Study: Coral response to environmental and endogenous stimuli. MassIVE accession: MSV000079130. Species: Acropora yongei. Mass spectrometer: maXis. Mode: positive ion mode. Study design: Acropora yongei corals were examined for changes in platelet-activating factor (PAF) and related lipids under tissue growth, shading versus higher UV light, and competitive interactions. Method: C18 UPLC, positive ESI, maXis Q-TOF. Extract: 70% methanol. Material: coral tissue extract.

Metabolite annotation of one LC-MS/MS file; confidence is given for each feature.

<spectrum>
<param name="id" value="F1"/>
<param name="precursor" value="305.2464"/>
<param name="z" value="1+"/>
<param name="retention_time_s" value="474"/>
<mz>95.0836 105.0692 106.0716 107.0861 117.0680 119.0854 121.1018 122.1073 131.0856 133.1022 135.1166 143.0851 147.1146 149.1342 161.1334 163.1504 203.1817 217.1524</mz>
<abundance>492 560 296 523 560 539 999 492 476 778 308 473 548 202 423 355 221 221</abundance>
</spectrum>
Composition C20H33O2+; not identified further. Confidence 0.98.
Fragment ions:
m/z 95.0836 C7H11+
m/z 105.0692 C8H9+
m/z 107.0861 C8H11+
m/z 117.0680 C9H9+
m/z 119.0854 C9H11+
m/z 121.1018 C9H13+
m/z 131.0856 C10H11+
m/z 133.1022 C10H13+
m/z 135.1166 C10H15+
m/z 143.0851 C11H11+
m/z 149.1342 C11H17+
m/z 161.1334 C12H17+
m/z 203.1817 C15H23+

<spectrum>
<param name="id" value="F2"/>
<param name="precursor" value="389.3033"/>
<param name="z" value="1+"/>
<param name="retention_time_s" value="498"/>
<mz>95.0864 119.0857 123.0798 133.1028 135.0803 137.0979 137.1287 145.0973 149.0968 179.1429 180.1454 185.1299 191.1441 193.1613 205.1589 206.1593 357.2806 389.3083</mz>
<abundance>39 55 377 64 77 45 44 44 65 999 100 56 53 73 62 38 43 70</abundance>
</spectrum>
Composition C25H41O3+; not identified further. Confidence 0.94.
Fragment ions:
m/z 119.0857 C9H11+
m/z 123.0798 C8H11O+
m/z 133.1028 C10H13+
m/z 135.0803 C9H11O+
m/z 137.0979 C9H13O+
m/z 149.0968 C10H13O+
m/z 179.1429 C12H19O+
m/z 191.1441 C13H19O+
m/z 205.1589 C14H21O+
m/z 357.2806 C24H37O2+
m/z 389.3083 precursor

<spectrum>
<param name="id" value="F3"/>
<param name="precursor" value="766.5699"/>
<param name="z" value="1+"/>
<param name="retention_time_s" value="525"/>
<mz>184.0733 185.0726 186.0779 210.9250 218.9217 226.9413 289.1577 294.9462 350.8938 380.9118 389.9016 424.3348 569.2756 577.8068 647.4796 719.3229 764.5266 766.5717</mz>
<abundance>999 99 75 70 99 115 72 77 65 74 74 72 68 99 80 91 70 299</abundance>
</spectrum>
Composition C44H81NO7P+; not identified further. Confidence 0.91.
Fragment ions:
m/z 184.0733 C5H15NO4P+
m/z 647.4796 C39H68O5P+
m/z 766.5717 precursor

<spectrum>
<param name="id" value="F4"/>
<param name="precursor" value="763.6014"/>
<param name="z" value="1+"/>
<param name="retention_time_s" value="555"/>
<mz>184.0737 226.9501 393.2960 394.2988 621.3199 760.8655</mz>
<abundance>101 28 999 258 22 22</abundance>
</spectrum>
Composition C44H84NaO8+; not identified further. Likely class: Fatty Acyls. Confidence 0.99.
